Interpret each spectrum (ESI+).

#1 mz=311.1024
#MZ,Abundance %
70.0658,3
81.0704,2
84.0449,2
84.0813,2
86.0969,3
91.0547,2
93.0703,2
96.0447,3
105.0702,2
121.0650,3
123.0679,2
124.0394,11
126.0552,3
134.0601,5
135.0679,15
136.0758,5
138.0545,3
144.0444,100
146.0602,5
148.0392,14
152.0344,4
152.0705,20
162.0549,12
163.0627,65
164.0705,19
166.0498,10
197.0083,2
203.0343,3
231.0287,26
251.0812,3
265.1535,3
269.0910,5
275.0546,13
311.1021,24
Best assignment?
C17H15N2O4+; most likely C17H14N2O4 as [M+H]+. No structure assigned. (p = 0.71). RT 516 s.
Peak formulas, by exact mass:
- 311.1021: C17H15N2O4+ precursor
- 166.0498: C8H8NO3+
- 164.0705: C9H10NO2+
- 163.0627: C9H9NO2+•
- 162.0549: C9H8NO2+
- 152.0705: C8H10NO2+
- 148.0392: C8H6NO2+
- 146.0602: C9H8NO+
- 144.0444: C9H6NO+
- 136.0758: C8H10NO+
- 135.0679: C8H9NO+•
- 134.0601: C8H8NO+
- 124.0394: C6H6NO2+

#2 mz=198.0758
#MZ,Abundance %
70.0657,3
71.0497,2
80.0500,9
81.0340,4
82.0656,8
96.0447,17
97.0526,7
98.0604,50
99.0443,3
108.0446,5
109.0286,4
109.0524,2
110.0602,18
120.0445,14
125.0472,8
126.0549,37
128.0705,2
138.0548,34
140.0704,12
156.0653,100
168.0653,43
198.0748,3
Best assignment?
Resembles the [M+H-2H2O]+ spectrum of N-acetylglucosamine (CC(=O)NC1C(O)OC(CO)C(O)C1O, m/z 186.0761); the precursor differs by +C. (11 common, 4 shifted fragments) Ion formula C9H12NO4+. Treat the relationship as a lead only. RT 534 s.
Peak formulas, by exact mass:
- 198.0748: C9H12NO4+ precursor
- 168.0653: C8H10NO3+ (CH2O lost)
- 156.0653: C7H10NO3+ (C2H2O lost)
- 138.0548: C7H8NO2+ (C2H4O2 lost)
- 126.0549: C6H8NO2+ (C3H4O2 lost)
- 120.0445: C7H6NO+ (C2H6O3 lost)
- 110.0602: C6H8NO+ (C3H4O3 lost)
- 109.0286: C6H5O2+ (C3H7NO2 lost)
- 108.0446: C6H6NO+ (C3H6O3 lost)
- 99.0443: C5H7O2+ (C4H5NO2 lost)
- 98.0604: C5H8NO+
- 96.0447: C5H6NO+
- 82.0656: C5H8N+
- 81.0340: C5H5O+
- 80.0500: C5H6N+

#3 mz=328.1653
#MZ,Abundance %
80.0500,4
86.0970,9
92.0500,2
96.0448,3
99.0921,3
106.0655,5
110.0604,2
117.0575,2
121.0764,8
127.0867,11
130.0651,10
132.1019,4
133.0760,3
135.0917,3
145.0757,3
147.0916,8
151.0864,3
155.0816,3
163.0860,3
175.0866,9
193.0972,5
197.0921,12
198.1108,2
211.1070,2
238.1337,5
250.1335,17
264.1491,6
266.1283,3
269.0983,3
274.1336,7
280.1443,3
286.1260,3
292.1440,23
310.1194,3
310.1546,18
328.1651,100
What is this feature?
C18H22N3O3+; most likely C18H21N3O3 as [M+H]+. No structure assigned. (p = 0.85). RT 540 s.
Peak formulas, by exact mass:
- 328.1651: C18H22N3O3+ precursor
- 310.1546: C18H20N3O2+ (H2O lost)
- 292.1440: C18H18N3O+ (2 H2O lost)
- 280.1443: C17H18N3O+ (CH4O2 lost)
- 274.1336: C18H16N3+ (3 H2O lost)
- 266.1283: C16H16N3O+ (C2H6O2 lost)
- 264.1491: C17H18N3+ (CH2O2 + H2O lost)
- 250.1335: C16H16N3+ (C2H6O3 lost)
- 238.1337: C15H16N3+ (C3H6O3 lost)
- 197.0921: C9H13N2O3+
- 193.0972: C10H13N2O2+
- 175.0866: C10H11N2O+
- 163.0860: C9H11N2O+
- 155.0816: C7H11N2O2+
- 151.0864: C8H11N2O+
- 147.0916: C9H11N2+
- 145.0757: C9H9N2+
- 135.0917: C8H11N2+
- 133.0760: C8H9N2+
- 132.1019: C6H14NO2+
- 130.0651: C9H8N+
- 127.0867: C6H11N2O+
- 121.0764: C7H9N2+
- 117.0575: C8H7N+•
- 110.0604: C6H8NO+
- 106.0655: C7H8N+
- 99.0921: C5H11N2+
- 96.0448: C5H6NO+
- 92.0500: C6H6N+
- 86.0970: C5H12N+
- 80.0500: C5H6N+

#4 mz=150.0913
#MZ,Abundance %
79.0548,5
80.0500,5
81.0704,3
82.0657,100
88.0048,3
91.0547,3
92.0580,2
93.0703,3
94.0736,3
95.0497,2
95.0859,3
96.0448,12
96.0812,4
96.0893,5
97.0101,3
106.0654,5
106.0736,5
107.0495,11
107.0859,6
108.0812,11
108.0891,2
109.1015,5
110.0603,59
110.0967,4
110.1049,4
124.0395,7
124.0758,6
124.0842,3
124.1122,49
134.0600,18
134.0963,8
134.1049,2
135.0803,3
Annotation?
Ion formula C9H12NO+; adduct and structure open. (p = 1.00). RT 565 s.
Candidates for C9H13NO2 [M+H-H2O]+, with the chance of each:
- Deoxyepinephrine, CNCCc1ccc(O)c(O)c1: 0.13
- not listed: 0.87
Peak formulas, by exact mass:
- 134.0600: C8H8NO+ (CH4 lost)
- 124.0758: C7H10NO+ (C2H2 lost)
- 110.0603: C6H8NO+ (C3H4 lost)
- 108.0812: C7H10N+ (C2H2O lost)
- 107.0859: C8H11+ (HNCO lost)
- 107.0495: C7H7O+ (C2H5N lost)
- 106.0654: C7H8N+ (C2H4O lost)
- 96.0448: C5H6NO+ (C4H6 lost)
- 82.0657: C5H8N+ (C4H4O lost)
- 80.0500: C5H6N+ (C4H6O lost)
- 79.0548: C6H7+ (C3H5NO lost)

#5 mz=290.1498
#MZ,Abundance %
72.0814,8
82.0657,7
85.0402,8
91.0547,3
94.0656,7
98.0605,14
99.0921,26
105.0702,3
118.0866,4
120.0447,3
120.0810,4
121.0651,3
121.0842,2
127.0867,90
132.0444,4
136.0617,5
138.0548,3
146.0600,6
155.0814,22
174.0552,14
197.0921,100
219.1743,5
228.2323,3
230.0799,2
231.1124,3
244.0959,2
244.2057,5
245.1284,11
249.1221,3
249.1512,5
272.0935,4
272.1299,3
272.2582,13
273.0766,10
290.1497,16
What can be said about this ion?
C15H20N3O3+; most likely C15H19N3O3 as [M+H]+. No structure assigned. (p = 0.93). RT 548 s.
Peak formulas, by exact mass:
- 290.1497: C15H20N3O3+ precursor
- 245.1284: C14H17N2O2+ (CH3NO lost)
- 197.0921: C9H13N2O3+ (C6H7N lost)
- 174.0552: C10H8NO2+
- 155.0814: C7H11N2O2+
- 146.0600: C9H8NO+
- 127.0867: C6H11N2O+
- 120.0810: C8H10N+
- 99.0921: C5H11N2+
- 98.0605: C5H8NO+
- 94.0656: C6H8N+
- 85.0402: C3H5N2O+
- 82.0657: C5H8N+
- 72.0814: C4H10N+

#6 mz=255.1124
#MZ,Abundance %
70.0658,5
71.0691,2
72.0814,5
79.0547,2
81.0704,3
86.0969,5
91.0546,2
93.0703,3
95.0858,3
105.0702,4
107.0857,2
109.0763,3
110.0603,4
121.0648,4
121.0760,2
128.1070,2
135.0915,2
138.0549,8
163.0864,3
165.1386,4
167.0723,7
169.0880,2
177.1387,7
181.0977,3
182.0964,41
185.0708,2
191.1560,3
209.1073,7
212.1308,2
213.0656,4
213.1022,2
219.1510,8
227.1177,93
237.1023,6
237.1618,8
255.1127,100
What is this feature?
C15H15N2O2+; most likely C15H14N2O2 as [M+H]+. No structure assigned. (p = 0.85). RT 533 s.
Candidates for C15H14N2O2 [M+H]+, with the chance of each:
- 1-propan-2-yl-9H-pyrido[3,4-b]indole-3-carboxylic acid, CC(C)c1nc(C(=O)O)cc2c1[nH]c1ccccc12: 0.26
- 1-propyl-9H-pyrido[3,4-b]indole-3-carboxylic acid, CCCc1nc(C(=O)O)cc2c1[nH]c1ccccc12: 0.04
- not listed: 0.70
Peak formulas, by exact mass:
- 255.1127: C15H15N2O2+ precursor
- 237.1023: C15H13N2O+ (H2O lost)
- 227.1177: C14H15N2O+ (CO lost)
- 213.0656: C12H9N2O2+ (C3H6 lost)
- 209.1073: C14H13N2+ (CH2O2 lost)
- 182.0964: C13H12N+ (C2H3NO2 lost)
- 138.0549: C7H8NO2+
- 121.0648: C8H9O+
- 110.0603: C6H8NO+
- 70.0658: C4H8N+

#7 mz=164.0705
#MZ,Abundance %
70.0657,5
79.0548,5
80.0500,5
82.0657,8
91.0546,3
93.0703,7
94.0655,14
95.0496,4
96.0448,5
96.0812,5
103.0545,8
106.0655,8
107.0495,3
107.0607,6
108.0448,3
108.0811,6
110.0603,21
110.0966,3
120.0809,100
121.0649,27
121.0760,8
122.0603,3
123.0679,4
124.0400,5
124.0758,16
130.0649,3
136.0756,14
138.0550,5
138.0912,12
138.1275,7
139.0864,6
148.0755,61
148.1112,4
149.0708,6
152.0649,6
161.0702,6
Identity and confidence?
Tentative composition C9H10NO2+. (p = 0.88). RT 516 s.
Peak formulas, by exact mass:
- 138.0550: C7H8NO2+ (C2H2 lost)
- 136.0756: C8H10NO+ (CO lost)
- 124.0400: C6H6NO2+ (C3H4 lost)
- 121.0649: C8H9O+ (HNCO lost)
- 120.0809: C8H10N+ (CO2 lost)
- 110.0603: C6H8NO+ (C3H2O lost)
- 108.0811: C7H10N+ (C2O2 lost)
- 106.0655: C7H8N+ (C2H2O2 lost)
- 103.0545: C8H7+ (CH3NO2 lost)
- 96.0448: C5H6NO+ (C4H4O lost)
- 94.0655: C6H8N+ (C3H2O2 lost)
- 93.0703: C7H9+ (C2HNO2 lost)
- 82.0657: C5H8N+ (C4H2O2 lost)
- 80.0500: C5H6N+ (C4H4O2 lost)
- 79.0548: C6H7+ (C3H3NO2 lost)

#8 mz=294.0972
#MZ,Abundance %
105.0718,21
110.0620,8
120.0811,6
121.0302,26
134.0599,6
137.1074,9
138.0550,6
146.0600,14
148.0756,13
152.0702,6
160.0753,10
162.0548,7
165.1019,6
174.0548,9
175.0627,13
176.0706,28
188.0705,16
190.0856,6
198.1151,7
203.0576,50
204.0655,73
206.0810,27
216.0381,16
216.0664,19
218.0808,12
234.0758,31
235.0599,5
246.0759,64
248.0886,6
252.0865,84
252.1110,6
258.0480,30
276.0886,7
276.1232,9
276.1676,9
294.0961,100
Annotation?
Ion formula C14H16NO6+; adduct and structure open. (p = 1.00). RT 537 s.
Peak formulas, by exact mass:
- 294.0961: C14H16NO6+ precursor
- 252.0865: C12H14NO5+ (C2H2O lost)
- 246.0759: C13H12NO4+ (CH4O2 lost)
- 235.0599: C12H11O5+ (C2H5NO lost)
- 234.0758: C12H12NO4+ (C2H4O2 lost)
- 218.0808: C12H12NO3+ (C2H4O3 lost)
- 216.0664: C12H10NO3+ (C2H6O3 lost)
- 206.0810: C11H12NO3+ (C3H4O3 lost)
- 204.0655: C11H10NO3+ (C3H6O3 lost)
- 203.0576: C11H9NO3+•
- 190.0856: C11H12NO2+
- 188.0705: C11H10NO2+
- 176.0706: C10H10NO2+
- 175.0627: C10H9NO2+•
- 174.0548: C10H8NO2+
- 162.0548: C9H8NO2+
- 160.0753: C10H10NO+
- 152.0702: C8H10NO2+
- 148.0756: C9H10NO+
- 146.0600: C9H8NO+
- 138.0550: C7H8NO2+
- 134.0599: C8H8NO+
- 120.0811: C8H10N+

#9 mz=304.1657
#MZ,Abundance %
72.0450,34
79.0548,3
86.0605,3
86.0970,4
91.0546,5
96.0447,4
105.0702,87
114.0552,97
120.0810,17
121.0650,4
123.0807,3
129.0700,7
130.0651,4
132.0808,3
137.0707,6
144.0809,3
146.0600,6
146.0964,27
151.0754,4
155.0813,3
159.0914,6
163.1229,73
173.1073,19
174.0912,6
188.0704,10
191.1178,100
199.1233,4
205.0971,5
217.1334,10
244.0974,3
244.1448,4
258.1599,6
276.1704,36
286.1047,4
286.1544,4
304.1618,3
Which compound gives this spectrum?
Tentative composition C16H22N3O3+. (p = 0.58). RT 548 s.
Peak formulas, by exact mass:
- 276.1704: C15H22N3O2+ (CO lost)
- 258.1599: C15H20N3O+ (CH2O2 lost)
- 217.1334: C13H17N2O+ (C3H5NO2 lost)
- 205.0971: C11H13N2O2+ (C5H9NO lost)
- 191.1178: C11H15N2O+
- 188.0704: C11H10NO2+
- 174.0912: C11H12NO+
- 173.1073: C11H13N2+
- 163.1229: C10H15N2+
- 159.0914: C10H11N2+
- 146.0964: C10H12N+
- 146.0600: C9H8NO+
- 137.0707: C7H9N2O+
- 129.0700: C10H9+
- 121.0650: C8H9O+
- 120.0810: C8H10N+
- 114.0552: C5H8NO2+
- 105.0702: C8H9+
- 91.0546: C7H7+
- 72.0450: C3H6NO+

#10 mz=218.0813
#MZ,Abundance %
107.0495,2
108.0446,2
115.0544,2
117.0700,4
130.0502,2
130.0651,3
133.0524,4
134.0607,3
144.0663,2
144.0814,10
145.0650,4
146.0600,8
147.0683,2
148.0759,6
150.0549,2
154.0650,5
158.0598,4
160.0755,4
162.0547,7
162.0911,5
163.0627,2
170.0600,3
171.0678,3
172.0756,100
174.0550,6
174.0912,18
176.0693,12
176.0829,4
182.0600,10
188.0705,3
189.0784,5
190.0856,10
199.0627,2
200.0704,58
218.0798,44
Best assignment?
Ion formula C12H12NO3+; adduct and structure open. (p = 0.99). RT 502 s.
Peak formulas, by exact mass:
- 218.0798: C12H12NO3+ precursor
- 200.0704: C12H10NO2+ (H2O lost)
- 190.0856: C11H12NO2+ (CO lost)
- 182.0600: C12H8NO+ (2 H2O lost)
- 174.0912: C11H12NO+ (CO2 lost)
- 174.0550: C10H8NO2+ (C2H4O lost)
- 172.0756: C11H10NO+ (CH2O2 lost)
- 162.0911: C10H12NO+ (C2O2 lost)
- 162.0547: C9H8NO2+ (C3H4O lost)
- 160.0755: C10H10NO+ (C2H2O2 lost)
- 154.0650: C11H8N+ (CH2O2 + H2O lost)
- 148.0759: C9H10NO+ (C3H2O2 lost)
- 146.0600: C9H8NO+ (C3H4O2 lost)
- 144.0814: C10H10N+ (C2H2O3 lost)
- 117.0700: C9H9+

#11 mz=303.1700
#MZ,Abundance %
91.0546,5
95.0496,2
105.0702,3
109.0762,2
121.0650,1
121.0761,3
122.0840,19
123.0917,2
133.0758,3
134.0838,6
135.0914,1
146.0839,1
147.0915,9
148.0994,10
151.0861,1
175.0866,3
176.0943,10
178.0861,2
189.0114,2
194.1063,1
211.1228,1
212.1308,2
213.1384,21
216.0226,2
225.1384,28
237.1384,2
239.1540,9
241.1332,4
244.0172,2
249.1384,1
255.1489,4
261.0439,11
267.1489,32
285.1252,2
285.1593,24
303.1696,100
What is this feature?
C17H23N2O3+; most likely C17H22N2O3 as [M+H]+. No structure assigned. (p = 0.97). RT 551 s.
Peak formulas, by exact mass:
- 303.1696: C17H23N2O3+ precursor
- 285.1593: C17H21N2O2+ (H2O lost)
- 267.1489: C17H19N2O+ (2 H2O lost)
- 255.1489: C16H19N2O+ (CH4O2 lost)
- 249.1384: C17H17N2+ (3 H2O lost)
- 241.1332: C15H17N2O+ (C2H6O2 lost)
- 239.1540: C16H19N2+ (CH2O2 + H2O lost)
- 237.1384: C16H17N2+ (CH6O3 lost)
- 225.1384: C15H17N2+ (C2H6O3 lost)
- 213.1384: C14H17N2+ (C3H6O3 lost)
- 211.1228: C14H15N2+ (C3H8O3 lost)
- 178.0861: C10H12NO2+
- 176.0943: C10H12N2O+•
- 175.0866: C10H11N2O+
- 151.0861: C8H11N2O+
- 148.0994: C9H12N2+•
- 147.0915: C9H11N2+
- 135.0914: C8H11N2+
- 134.0838: C8H10N2+•
- 133.0758: C8H9N2+
- 123.0917: C7H11N2+
- 122.0840: C7H10N2+•
- 121.0761: C7H9N2+
- 109.0762: C6H9N2+
- 105.0702: C8H9+
- 95.0496: C6H7O+
- 91.0546: C7H7+

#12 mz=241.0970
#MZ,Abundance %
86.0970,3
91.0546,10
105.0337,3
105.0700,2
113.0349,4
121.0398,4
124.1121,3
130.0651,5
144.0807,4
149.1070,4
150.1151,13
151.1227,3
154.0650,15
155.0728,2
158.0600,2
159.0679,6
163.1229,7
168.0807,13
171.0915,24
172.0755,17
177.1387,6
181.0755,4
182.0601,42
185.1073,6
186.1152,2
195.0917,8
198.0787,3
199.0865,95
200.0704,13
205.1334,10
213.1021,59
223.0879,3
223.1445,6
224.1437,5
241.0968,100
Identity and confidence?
Ion formula C14H13N2O2+; adduct and structure open. (p = 0.99). RT 517 s.
Peak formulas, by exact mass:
- 241.0968: C14H13N2O2+ precursor
- 213.1021: C13H13N2O+ (CO lost)
- 200.0704: C12H10NO2+ (C2H3N lost)
- 199.0865: C12H11N2O+ (C2H2O lost)
- 195.0917: C13H11N2+ (CH2O2 lost)
- 185.1073: C12H13N2+ (C2O2 lost)
- 182.0601: C12H8NO+ (C2H5NO lost)
- 181.0755: C12H9N2+ (C2H4O2 lost)
- 172.0755: C11H10NO+ (C3H3NO lost)
- 171.0915: C11H11N2+ (C3H2O2 lost)
- 168.0807: C12H10N+ (C2H3NO2 lost)
- 154.0650: C11H8N+ (C3H5NO2 lost)
- 144.0807: C10H10N+ (C4H3NO2 lost)
- 130.0651: C9H8N+
- 91.0546: C7H7+

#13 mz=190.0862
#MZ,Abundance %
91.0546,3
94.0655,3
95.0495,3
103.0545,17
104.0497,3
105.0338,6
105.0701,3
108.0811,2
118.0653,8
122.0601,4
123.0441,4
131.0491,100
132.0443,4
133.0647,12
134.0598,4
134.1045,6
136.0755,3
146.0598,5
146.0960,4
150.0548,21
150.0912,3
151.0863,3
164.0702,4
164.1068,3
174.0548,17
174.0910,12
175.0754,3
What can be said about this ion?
Ion formula C11H12NO2+; adduct and structure open. (p = 0.96). RT 538 s.
Peak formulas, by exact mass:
- 174.0548: C10H8NO2+ (CH4 lost)
- 164.0702: C9H10NO2+ (C2H2 lost)
- 150.0548: C8H8NO2+ (C3H4 lost)
- 146.0960: C10H12N+ (CO2 lost)
- 146.0598: C9H8NO+ (C2H4O lost)
- 133.0647: C9H9O+ (C2H3NO lost)
- 131.0491: C9H7O+ (C2H5NO lost)
- 118.0653: C8H8N+ (C3H4O2 lost)
- 105.0338: C7H5O+ (C4H7NO lost)
- 103.0545: C8H7+ (C3H5NO2 lost)

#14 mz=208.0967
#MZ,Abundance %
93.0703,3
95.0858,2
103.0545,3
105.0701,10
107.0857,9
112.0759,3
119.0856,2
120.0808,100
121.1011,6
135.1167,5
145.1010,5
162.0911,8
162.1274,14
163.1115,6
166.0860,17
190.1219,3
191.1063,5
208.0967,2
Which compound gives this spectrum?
Tentative: N-acetylphenylalanine (C11H13NO3, [M+H]+), CC(=O)NC(Cc1ccccc1)C(=O)O, or a close isomer. (Organic acids and derivatives / Carboxylic acids and derivatives). RT 558 s.
Peak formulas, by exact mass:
- 208.0967: C11H14NO3+ precursor
- 166.0860: C9H12NO2+ (C2H2O lost)
- 162.0911: C10H12NO+ (CH2O2 lost)
- 120.0808: C8H10N+ (C3H4O3 lost)
- 103.0545: C8H7+

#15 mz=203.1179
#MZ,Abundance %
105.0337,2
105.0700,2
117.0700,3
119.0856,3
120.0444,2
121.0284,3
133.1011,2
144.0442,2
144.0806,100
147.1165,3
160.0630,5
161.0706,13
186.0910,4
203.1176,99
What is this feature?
C12H15N2O+; most likely C12H14N2O as [M+H]+. No structure assigned. Class: Indoles and derivatives. (p = 0.92). RT 559 s.
Candidates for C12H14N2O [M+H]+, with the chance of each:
- N-Acetyltryptamine, CC(=O)NCCc1c[nH]c2ccccc12: 0.36
- not listed: 0.64
Peak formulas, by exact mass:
- 203.1176: C12H15N2O+ precursor
- 186.0910: C12H12NO+ (NH3 lost)
- 161.0706: C9H9N2O+ (C3H6 lost)
- 144.0806: C10H10N+ (C2H5NO lost)

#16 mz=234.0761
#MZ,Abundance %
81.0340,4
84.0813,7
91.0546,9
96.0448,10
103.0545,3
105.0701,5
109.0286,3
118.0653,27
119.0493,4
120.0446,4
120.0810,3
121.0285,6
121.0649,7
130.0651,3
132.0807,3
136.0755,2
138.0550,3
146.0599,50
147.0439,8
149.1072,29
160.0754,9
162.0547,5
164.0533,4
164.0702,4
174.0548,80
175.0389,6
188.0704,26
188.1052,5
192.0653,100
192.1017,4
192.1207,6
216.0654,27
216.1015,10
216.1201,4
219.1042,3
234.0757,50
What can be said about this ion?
Ion formula C12H12NO4+; adduct and structure open. (p = 1.00). RT 538 s.
Peak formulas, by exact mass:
- 234.0757: C12H12NO4+ precursor
- 216.0654: C12H10NO3+ (H2O lost)
- 192.0653: C10H10NO3+ (C2H2O lost)
- 188.0704: C11H10NO2+ (CH2O2 lost)
- 175.0389: C10H7O3+ (C2H5NO lost)
- 174.0548: C10H8NO2+ (C2H4O2 lost)
- 164.0702: C9H10NO2+ (C3H2O2 lost)
- 162.0547: C9H8NO2+ (C3H4O2 lost)
- 160.0754: C10H10NO+ (C2H2O3 lost)
- 147.0439: C9H7O2+ (C3H5NO2 lost)
- 146.0599: C9H8NO+ (C3H4O3 lost)
- 121.0649: C8H9O+
- 121.0285: C7H5O2+
- 119.0493: C8H7O+
- 118.0653: C8H8N+
- 105.0701: C8H9+
- 96.0448: C5H6NO+
- 91.0546: C7H7+
- 81.0340: C5H5O+

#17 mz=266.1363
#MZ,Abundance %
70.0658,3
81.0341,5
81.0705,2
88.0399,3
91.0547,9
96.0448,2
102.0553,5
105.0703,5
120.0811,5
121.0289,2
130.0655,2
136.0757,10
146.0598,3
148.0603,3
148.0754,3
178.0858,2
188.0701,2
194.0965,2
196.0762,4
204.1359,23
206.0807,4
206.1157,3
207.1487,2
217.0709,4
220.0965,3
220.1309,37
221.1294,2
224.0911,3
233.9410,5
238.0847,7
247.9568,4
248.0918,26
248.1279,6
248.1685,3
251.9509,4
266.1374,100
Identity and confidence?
C12H21NNaO4+; most likely C12H21NO4 as [M+Na]+. No structure assigned. Class: Carboxylic acids and derivatives. (p = 0.91). RT 549 s.
Peak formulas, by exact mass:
- 266.1374: C12H21NNaO4+ precursor
- 220.1309: C11H19NNaO2+ (CH2O2 lost)
- 206.1157: C10H17NNaO2+ (C2H4O2 lost)
- 204.1359: C11H19NNaO+ (CH2O3 lost)
- 178.0858: C10H12NO2+ (C2H9NaO2 lost)
- 148.0754: C9H10NO+
- 148.0603: C5H10NO4+
- 146.0598: C9H8NO+
- 136.0757: C8H10NO+
- 130.0655: C9H8N+
- 121.0289: C7H5O2+
- 120.0811: C8H10N+
- 105.0703: C8H9+
- 102.0553: C4H8NO2+
- 96.0448: C5H6NO+
- 91.0547: C7H7+
- 88.0399: C3H6NO2+
- 81.0705: C6H9+
- 81.0341: C5H5O+
- 70.0658: C4H8N+

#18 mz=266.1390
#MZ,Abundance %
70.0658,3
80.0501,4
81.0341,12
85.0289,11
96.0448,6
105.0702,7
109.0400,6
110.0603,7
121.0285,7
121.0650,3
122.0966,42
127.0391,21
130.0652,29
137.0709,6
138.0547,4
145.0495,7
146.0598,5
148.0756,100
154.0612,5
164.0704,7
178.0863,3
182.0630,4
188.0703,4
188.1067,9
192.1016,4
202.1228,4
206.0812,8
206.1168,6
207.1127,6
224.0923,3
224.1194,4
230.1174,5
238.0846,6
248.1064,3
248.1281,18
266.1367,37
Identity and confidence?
Tentative composition C14H20NO4+. (p = 0.83). RT 537 s.
Peak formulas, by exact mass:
- 266.1367: C14H20NO4+ precursor
- 248.1281: C14H18NO3+ (H2O lost)
- 230.1174: C14H16NO2+ (2 H2O lost)
- 206.0812: C11H12NO3+ (C3H8O lost)
- 188.1067: C12H14NO+ (C2H6O3 lost)
- 164.0704: C9H10NO2+
- 148.0756: C9H10NO+
- 146.0598: C9H8NO+
- 145.0495: C6H9O4+
- 130.0652: C9H8N+
- 127.0391: C6H7O3+
- 122.0966: C8H12N+
- 121.0285: C7H5O2+
- 110.0603: C6H8NO+
- 105.0702: C8H9+
- 96.0448: C5H6NO+
- 85.0289: C4H5O2+
- 81.0341: C5H5O+

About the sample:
Acquired on: Q Exactive
Medium: YMS
Extract: methanol
Run type: medium control
Study: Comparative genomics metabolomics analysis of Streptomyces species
